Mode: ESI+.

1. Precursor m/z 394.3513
89.061, 0.180
133.087, 0.191
151.097, 0.041 <C6H15O4+>
177.112, 0.063
195.123, 1.000 <C8H19O5+>
377.325, 0.572 <C21H45O5+>
394.351, 0.330 <C21H48NO5+ precursor>
Best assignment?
Likely formula C21H44O5 ([M+NH4]+, ion C21H48NO5+). It comes off at 135 s.
Possible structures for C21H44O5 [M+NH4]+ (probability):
  2-[2-[2-(2-tridecoxyethoxy)ethoxy]ethoxy]ethanol, CCCCCCCCCCCCCOCCOCCOCCOCCO (0.26)
  2-[2-[2-[2-(11-methyldodecoxy)ethoxy]ethoxy]ethoxy]ethanol, CC(C)CCCCCCCCCCOCCOCCOCCOCCO (0.03)
  none of these (0.71)

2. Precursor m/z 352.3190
69.072, 0.030
81.070, 0.045 <C6H9+>
93.076, 0.024
95.088, 0.057
109.100, 0.031 <C8H13+>
121.103, 0.028
123.118, 0.028 <C9H15+>
146.874, 0.060
149.024, 0.054
153.103, 0.047
159.116, 0.060 <C12H15+>
232.981, 0.162
250.992, 0.030
293.004, 0.145
317.288, 0.032
334.307, 0.029
335.296, 0.617 <C22H39O2+>
352.320, 1.000 <C22H42NO2+ precursor>
What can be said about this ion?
Ion formula C22H42NO2+; adduct and structure open. It comes off at 148 s.

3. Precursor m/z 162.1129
57.037, 0.016
58.067, 0.033
59.076, 0.011
60.083, 0.108
85.029, 0.107 <C4H5O2+ acylcarnitine marker>
102.092, 0.095 <C5H12NO+>
103.039, 0.187 <C4H7O3+>
162.112, 1.000 <C7H16NO3+ precursor>
Which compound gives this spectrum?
Carnitine, C7H15NO3, [M+H]+, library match (level 2). SMILES C[N+](C)(C)CC(O)CC(=O)[O-]. It comes off at 22 s.

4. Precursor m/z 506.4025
57.035, 0.039
75.046, 0.043 <C3H7O2+>
109.108, 0.044
113.061, 0.065 <C6H9O2+>
131.066, 0.067
187.097, 0.084 <C9H15O4+>
267.273, 0.068
341.306, 0.615 <C21H41O3+>
355.282, 0.126
359.316, 0.332 <C21H43O4+>
397.332, 1.000 <C24H45O4+>
471.367, 0.892 <C27H51O6+>
489.362, 0.099
489.383, 0.259 <C27H53O7+>
506.403, 0.491 <C27H56NO7+ precursor>
Best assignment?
Likely formula C27H52O7 ([M+NH4]+, ion C27H56NO7+). It comes off at 222 s.

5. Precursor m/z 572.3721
104.108, 0.029 <C5H14NO+>
125.000, 0.006
133.086, 0.009
184.075, 0.146
232.986, 0.008 <C7H6O7P+>
371.227, 0.006
372.229, 0.015 <C19H35NO4P+>
373.236, 0.010 <C16H38O7P+>
513.217, 0.035
514.233, 0.009
554.358, 0.064 <C30H53NO6P+>
570.537, 0.012
572.366, 1.000 <C30H55NO7P+ precursor>
What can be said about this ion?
LPC 22:4, C30H54NO7P, [M+H]+; lysophosphatidylcholine by its class-specific fragments. It comes off at 116 s.

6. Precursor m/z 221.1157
57.072, 0.052
83.049, 0.015 <C5H7O+>
91.055, 0.014 <C7H7+>
95.050, 0.039 <C6H7O+>
101.010, 0.015
111.045, 0.024 <C6H7O2+>
125.060, 0.055 <C7H9O2+>
133.101, 0.022 <C10H13+>
137.059, 0.235 <C8H9O2+>
147.115, 0.015
151.074, 0.014
151.112, 0.045 <C10H15O+>
165.054, 0.161 <C9H9O3+>
165.091, 0.017 <C10H13O2+>
175.113, 0.034 <C12H15O+>
193.121, 0.155
203.111, 0.014
221.117, 1.000 <C13H17O3+ precursor>
What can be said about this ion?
Ion formula C13H17O3+; adduct and structure open. It comes off at 51 s.

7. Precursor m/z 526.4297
89.061, 0.072
133.086, 0.127
177.112, 0.069
223.051, 0.020
239.150, 0.017
283.175, 0.020
327.201, 0.545 <C14H31O8+>
453.123, 0.039
509.184, 0.101
509.404, 0.111 <C27H57O8+>
526.430, 1.000 <C27H60NO8+ precursor>
What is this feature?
Likely formula C27H56O8 ([M+NH4]+, ion C27H60NO8+). It comes off at 128 s.

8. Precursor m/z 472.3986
100.113, 0.201
163.119, 0.054
263.243, 0.060
337.209, 0.049
338.202, 0.136
356.219, 0.103
367.356, 0.145 <C24H47O2+>
373.334, 0.085 <C22H45O4+>
377.342, 0.137 <C25H45O2+>
391.354, 0.363
395.351, 0.638 <C25H47O3+>
401.337, 0.388
418.378, 0.162
419.350, 0.510 <C27H47O3+>
437.364, 0.129 <C27H49O4+>
455.256, 0.094
455.371, 1.000 <C27H51O5+>
472.398, 0.391 <C27H54NO5+ precursor>
What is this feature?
Ion formula C27H54NO5+; adduct and structure open. It comes off at 77 s.

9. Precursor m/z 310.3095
55.056, 0.037
57.072, 0.040
69.072, 0.052
83.086, 0.057 <C6H11+>
93.072, 0.045
97.102, 0.030 <C7H13+>
111.080, 0.031 <C7H11O+>
121.099, 0.032
123.118, 0.028 <C9H15+>
135.117, 0.062 <C10H15+>
149.132, 0.026 <C11H17+>
153.135, 0.034
191.181, 0.030
212.206, 0.050
275.274, 0.144 <C20H35+>
293.172, 0.037
293.282, 0.176 <C20H37O+>
310.310, 1.000 <C20H40NO+ precursor>
What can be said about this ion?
Ion formula C20H40NO+; adduct and structure open. It comes off at 224 s.

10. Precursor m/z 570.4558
89.061, 0.057 <C4H9O2+>
133.086, 0.110 <C6H13O3+>
177.112, 0.068 <C8H17O4+>
221.138, 0.016
283.174, 0.017
327.201, 0.020 <C14H31O8+>
371.227, 0.458 <C16H35O9+>
512.360, 0.024
553.429, 0.073 <C29H61O9+>
570.455, 1.000 <C29H64NO9+ precursor>
What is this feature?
Likely formula C29H60O9 ([M+NH4]+, ion C29H64NO9+). It comes off at 123 s.
Possible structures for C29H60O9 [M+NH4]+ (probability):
  CCCCCCCCCCCC(C)OCCOCCOCCOCCOCCOCCOCCOCCO (0.23)
  CCCCCCCCCCCCCOCCOCCOCCOCCOCCOCCOCCOCCO (0.06)
  CCCCCCC(CCCCCC)OCCOCCOCCOCCOCCOCCOCCOCCO (in silico) (0.03)
  none of these (0.68)

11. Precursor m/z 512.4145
89.060, 0.066 <C4H9O2+>
133.086, 0.145 <C6H13O3+>
177.112, 0.066 <C8H17O4+>
221.139, 0.022
239.147, 0.023
283.175, 0.027 <C12H27O7+>
327.201, 0.556 <C14H31O8+>
495.390, 0.137 <C26H55O8+>
512.413, 1.000 <C26H58NO8+ precursor>
What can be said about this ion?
Likely formula C26H54O8 ([M+NH4]+, ion C26H58NO8+). It comes off at 102 s.
Possible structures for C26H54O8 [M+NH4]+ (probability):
  Dodecylheptaglycol, CCCCCCCCCCCCOCCOCCOCCOCCOCCOCCOCCO (0.18)
  CCCCCCCCCCC(C)OCCOCCOCCOCCOCCOCCOCCO (in silico) (0.07)
  CCCCCCCC(CCCC)OCCOCCOCCOCCOCCOCCOCCO (0.06)
  none of these (0.69)

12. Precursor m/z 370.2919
71.088, 0.049
89.059, 0.038
121.065, 0.185 <C8H9O+>
133.087, 0.042
165.091, 0.192 <C10H13O2+>
227.128, 1.000 <C12H19O4+>
291.226, 0.041
353.271, 0.166 <C21H37O4+>
370.295, 0.413 <C21H40NO4+ precursor>
What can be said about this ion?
Likely formula C21H36O4 ([M+NH4]+, ion C21H40NO4+). It comes off at 101 s.
Possible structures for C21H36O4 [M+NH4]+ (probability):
  CCCCCCC(C)(C)c1ccc(OCCOCCOCCO)cc1 (0.43)
  2-[2-[2-(4-nonylphenoxy)ethoxy]ethoxy]ethanol, CCCCCCCCCc1ccc(OCCOCCOCCO)cc1 (0.03)
  none of these (0.54)

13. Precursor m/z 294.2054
57.072, 0.037
137.060, 0.072 <C8H9O2+>
161.095, 0.321 <C11H13O+>
165.054, 0.153 <C9H9O3+>
175.111, 0.070 <C12H15O+>
179.106, 0.090 <C11H15O2+>
193.121, 0.045
203.106, 0.237
221.117, 1.000 <C13H17O3+>
277.179, 0.273 <C17H25O3+>
294.205, 0.226 <C17H28NO3+ precursor>
Annotation?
Ion formula C17H28NO3+; adduct and structure open. Class: Benzene and substituted derivatives. It comes off at 56 s.

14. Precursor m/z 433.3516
100.112, 0.042
131.071, 0.067 <C6H11O3+>
239.001, 0.036
341.302, 0.430
415.343, 1.000 <C24H47O5+>
416.278, 0.066
Best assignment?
Ion formula C24H49O6+; adduct and structure open. This ion alone may not settle the call. It comes off at 204 s.

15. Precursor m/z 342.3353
57.074, 0.076
69.072, 0.068
71.086, 0.068 <C5H11+>
85.102, 0.108 <C6H13+>
99.117, 0.070 <C7H15+>
121.098, 0.079
143.104, 0.071
153.130, 0.091
163.148, 0.157 <C12H19+>
185.151, 0.081
197.232, 0.068
199.165, 0.077
233.226, 0.132
289.281, 0.082
301.073, 0.075
307.296, 0.156
325.312, 1.000 <C21H41O2+>
342.338, 0.265 <C21H44NO2+ precursor>
Annotation?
Ion formula C21H44NO2+; adduct and structure open. It comes off at 251 s.

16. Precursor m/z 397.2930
57.071, 0.026
71.087, 0.068 <C5H11+>
85.099, 0.063
89.065, 0.072
93.070, 0.033 <C7H9+>
119.086, 0.042 <C9H11+>
121.066, 0.194 <C8H9O+>
133.087, 0.029
135.076, 0.059
149.023, 0.126 <C8H5O3+>
150.027, 0.165
165.092, 0.239 <C10H13O2+>
177.118, 0.057
217.125, 0.025
263.125, 0.041
271.154, 0.399 <C14H23O5+>
291.240, 0.022
397.294, 1.000 <C23H41O5+ precursor>
Which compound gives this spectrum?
Likely formula C23H40O5 ([M+H]+, ion C23H41O5+). It comes off at 99 s.
Possible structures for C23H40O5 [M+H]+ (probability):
  CCCCCCC(C)(C)c1ccc(OCCOCCOCCOCCO)cc1 (0.30)
  nonoxynol 4, CCCCCCCCCc1ccc(OCCOCCOCCOCCO)cc1 (0.20)
  CC(C)CCCCCCc1ccc(OCCOCCOCCOCCO)cc1 (0.03)
  none of these (0.47)

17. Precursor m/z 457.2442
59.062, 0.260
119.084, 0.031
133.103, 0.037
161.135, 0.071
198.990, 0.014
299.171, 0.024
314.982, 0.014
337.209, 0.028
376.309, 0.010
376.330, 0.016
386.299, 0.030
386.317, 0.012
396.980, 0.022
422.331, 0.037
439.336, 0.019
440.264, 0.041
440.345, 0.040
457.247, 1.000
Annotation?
No annotation. It comes off at 57 s.

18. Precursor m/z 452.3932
89.061, 0.155
133.087, 0.237
177.113, 0.072
239.149, 1.000 <C10H23O6+>
435.368, 0.431 <C24H51O6+>
452.394, 0.755 <C24H54NO6+ precursor>
What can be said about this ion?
Likely formula C24H50O6 ([M+NH4]+, ion C24H54NO6+). It comes off at 158 s.
Possible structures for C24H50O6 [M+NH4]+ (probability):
  CCCCCCCCCCCCCCOCCOCCOCCOCCOCCO (0.43)
  CCCCCCCCCCCCC(C)OCCOCCOCCOCCOCCO (in silico) (0.05)
  none of these (0.52)

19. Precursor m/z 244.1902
55.058, 0.133
69.072, 0.165
81.071, 0.066 <C6H9+>
83.087, 0.152
93.072, 0.077
95.086, 0.104 <C7H11+>
97.102, 0.120 <C7H13+>
107.087, 0.063 <C8H11+>
111.079, 0.068 <C7H11O+>
121.102, 0.152 <C9H13+>
128.112, 0.059
163.147, 0.522 <C12H19+>
181.158, 0.567 <C12H21O+>
198.186, 0.066 <C12H24NO+>
226.178, 0.091
227.163, 0.641 <C13H23O3+>
227.205, 0.086
244.191, 1.000 <C13H26NO3+ precursor>
Which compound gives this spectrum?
Ion formula C13H26NO3+; adduct and structure open. It comes off at 201 s.
Possible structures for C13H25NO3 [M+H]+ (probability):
  13-amino-13-oxotridecanoic acid, NC(=O)CCCCCCCCCCCC(=O)O (in silico) (0.11)
  none of these (0.89)

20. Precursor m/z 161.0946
77.039, 0.079 <C6H5+>
79.057, 0.026
91.054, 0.071 <C7H7+>
103.055, 0.044 <C8H7+>
105.071, 0.119 <C8H9+>
115.055, 0.086 <C9H7+>
117.070, 0.079 <C9H9+>
121.065, 0.117 <C8H9O+>
127.055, 0.043 <C10H7+>
128.061, 0.053
131.050, 0.116 <C9H7O+>
133.064, 0.034 <C9H9O+>
133.101, 0.107 <C10H13+>
143.089, 0.024
144.061, 0.026
145.065, 0.133 <C10H9O+>
146.074, 0.238
161.096, 1.000 <C11H13O+ precursor>
Annotation?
Ion formula C11H13O+; adduct and structure open. It comes off at 61 s.

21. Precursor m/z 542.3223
86.097, 0.011 <C5H12N+>
104.108, 0.039 <C5H14NO+>
125.001, 0.011 <C2H6O4P+>
184.073, 0.217 <C5H15NO4P+>
337.026, 0.012
413.054, 0.016
469.113, 0.052
524.311, 0.075 <C28H47NO6P+>
525.179, 0.100
540.592, 0.008
542.320, 1.000 <C28H49NO7P+ precursor>
Best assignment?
Level 3: LPC 20:5 | C28H48NO7P | [M+H]+. It comes off at 67 s.

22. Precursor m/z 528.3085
59.063, 0.103
93.072, 0.018
104.109, 0.016
131.086, 0.013 <C10H11+>
231.153, 0.022
279.237, 0.030
295.226, 0.020 <C18H31O3+>
313.255, 0.023 <C22H33O+>
356.289, 0.058
387.287, 0.311
423.965, 0.015
468.202, 0.043
475.382, 0.023
493.382, 0.036
510.298, 0.129 <C27H45NO6P+>
511.396, 0.035
511.415, 0.047
528.307, 1.000 <C27H47NO7P+ precursor>
Annotation?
lysophosphatidylethanolamine; LPE 22:5; C27H46NO7P; [M+H]+. It comes off at 92 s.

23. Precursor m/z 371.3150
59.063, 0.468
71.087, 0.078 <C5H11+>
83.049, 0.050 <C5H7O+>
101.060, 0.191 <C5H9O2+>
111.045, 0.227 <C6H7O2+>
116.969, 0.261
129.055, 1.000 <C6H9O3+>
147.065, 0.278 <C6H11O4+>
195.035, 0.444
241.178, 0.141
259.191, 0.264 <C14H27O4+>
268.265, 0.286
268.952, 0.056
293.000, 0.059
310.998, 0.130
329.001, 0.138
329.016, 0.088
371.317, 0.858 <C22H43O4+ precursor>
Annotation?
Ion formula C22H43O4+; adduct and structure open. It comes off at 260 s.

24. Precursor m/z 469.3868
85.028, 0.035 <C4H5O2+>
133.102, 0.036 <C10H13+>
247.237, 0.035
255.228, 0.043
263.233, 0.049
291.231, 0.240
309.239, 0.053
331.339, 0.061 <C24H43+>
349.167, 0.051
349.349, 0.069 <C24H45O+>
367.355, 0.152 <C24H47O2+>
391.360, 0.054 <C26H47O2+>
397.345, 0.127 <C28H45O+>
415.355, 0.883 <C28H47O2+>
433.367, 0.866 <C28H49O3+>
451.376, 0.151 <C28H51O4+>
452.363, 0.050
469.389, 1.000 <C28H53O5+ precursor>
Best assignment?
Likely formula C28H52O5 ([M+H]+, ion C28H53O5+). It comes off at 94 s.

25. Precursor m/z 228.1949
55.057, 0.146
67.056, 0.265
69.072, 0.085
79.055, 0.085 <C6H7+>
81.071, 0.222 <C6H9+>
83.089, 0.082
93.071, 0.075 <C7H9+>
95.087, 0.399 <C7H11+>
97.103, 0.076
109.103, 0.187
133.103, 0.101
149.135, 0.144
151.150, 0.092
175.149, 0.586 <C13H19+>
193.159, 0.433 <C13H21O+>
210.190, 0.082
211.171, 0.257 <C13H23O2+>
228.198, 1.000 <C13H26NO2+ precursor>
What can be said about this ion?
Ion formula C13H26NO2+; adduct and structure open. It comes off at 201 s.

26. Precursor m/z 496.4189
89.061, 0.112
133.086, 0.151
177.113, 0.080
184.073, 0.065
239.148, 0.026
283.176, 0.740 <C12H27O7+>
478.325, 0.024
479.393, 0.187 <C26H55O7+>
496.420, 1.000 <C26H58NO7+ precursor>
What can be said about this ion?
Likely formula C26H54O7 ([M+NH4]+, ion C26H58NO7+). It comes off at 150 s.
Possible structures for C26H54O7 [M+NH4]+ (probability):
  3,6,9,12,15,18-Hexaoxadotriacontan-1-ol, CCCCCCCCCCCCCCOCCOCCOCCOCCOCCOCCO (0.30)
  CCCCCCCCCCCCC(C)OCCOCCOCCOCCOCCOCCO (in silico) (0.07)
  none of these (0.63)

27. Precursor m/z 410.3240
247.172, 0.032
321.258, 0.044 <C24H33+>
339.268, 0.070 <C24H35O+>
357.277, 1.000 <C24H37O2+>
375.289, 0.088 <C24H39O3+>
410.326, 0.182 <C24H44NO4+ precursor>
Which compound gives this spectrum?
[M+NH4]+ of C24H40O4: ChenoDeoxyCholic acid, CC(CCC(=O)O)C1CCC2C3C(O)CC4CC(O)CCC4(C)C3CCC12C, or an isomer much like it. Class: Steroids and steroid derivatives. It comes off at 41 s.
Possible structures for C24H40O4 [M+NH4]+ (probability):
  Deoxycholic acid, CC(CCC(=O)O)C1CCC2C3CCC4CC(O)CCC4(C)C3CC(O)C12C (0.30)
  ChenoDeoxyCholic acid, CC(CCC(=O)O)C1CCC2C3C(O)CC4CC(O)CCC4(C)C3CCC12C (0.11)
  Hyodeoxycholic acid, CC(CCC(=O)O)C1CCC2C3CC(O)C4CC(O)CCC4(C)C3CCC12C (0.09)
  11beta,12beta-Dihydroxy-5beta-cholan-24-oic Acid, CC(CCC(=O)O)C1CCC2C3CCC4CCCCC4(C)C3C(O)C(O)C12C (0.05)
  CC(CCC(=O)O)C1CCC2C3CCC4CC(O)CCC4(C)C3C(O)CC12C (0.05)
  none of these (0.40)

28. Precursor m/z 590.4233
89.060, 0.027
121.065, 0.014
133.086, 0.055
165.091, 0.020 <C10H13O2+>
177.112, 0.033
209.117, 0.013
221.138, 0.013
247.205, 0.048 <C17H27O+>
291.231, 0.105 <C19H31O2+>
335.257, 0.024
447.256, 0.066
529.371, 0.013
573.397, 0.410 <C31H57O9+>
590.422, 1.000 <C31H60NO9+ precursor>
Identity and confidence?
Likely formula C31H56O9 ([M+NH4]+, ion C31H60NO9+). It comes off at 90 s.
Possible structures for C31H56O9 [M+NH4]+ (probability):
  CCCCCCCCCc1ccc(OCCOCCOCCOCCOCCOCCOCCOCCO)cc1 (0.43)
  CCCCCCC(C)(C)c1ccc(OCCOCCOCCOCCOCCOCCOCCOCCO)cc1 (0.11)
  CCCCC(CCCC)c1ccc(OCCOCCOCCOCCOCCOCCOCCOCCO)cc1 (0.04)
  CCC(C)CCC(CC)c1ccc(OCCOCCOCCOCCOCCOCCOCCOCCO)cc1 (0.04)
  none of these (0.38)

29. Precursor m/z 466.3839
195.036, 0.078
221.128, 0.058
235.147, 0.107 <C18H19+>
236.153, 0.167
238.166, 0.081
254.247, 0.148 <C16H32NO+>
272.257, 0.206 <C16H34NO2+>
279.234, 0.141 <C18H31O2+>
305.245, 0.058
332.149, 0.152
385.347, 0.083 <C27H45O+>
389.341, 0.402 <C26H45O2+>
395.330, 0.107 <C28H43O+>
403.356, 0.848 <C27H47O2+>
413.338, 0.891
431.351, 1.000 <C28H47O3+>
449.359, 0.779
466.384, 0.484
Identity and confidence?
Ion formula C28H52NO4+; adduct and structure open. It comes off at 117 s.

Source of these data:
Source: Homo sapiens
Clinical group: healthy control
Method: positive mode QTOF
Material: fasted plasma
Study: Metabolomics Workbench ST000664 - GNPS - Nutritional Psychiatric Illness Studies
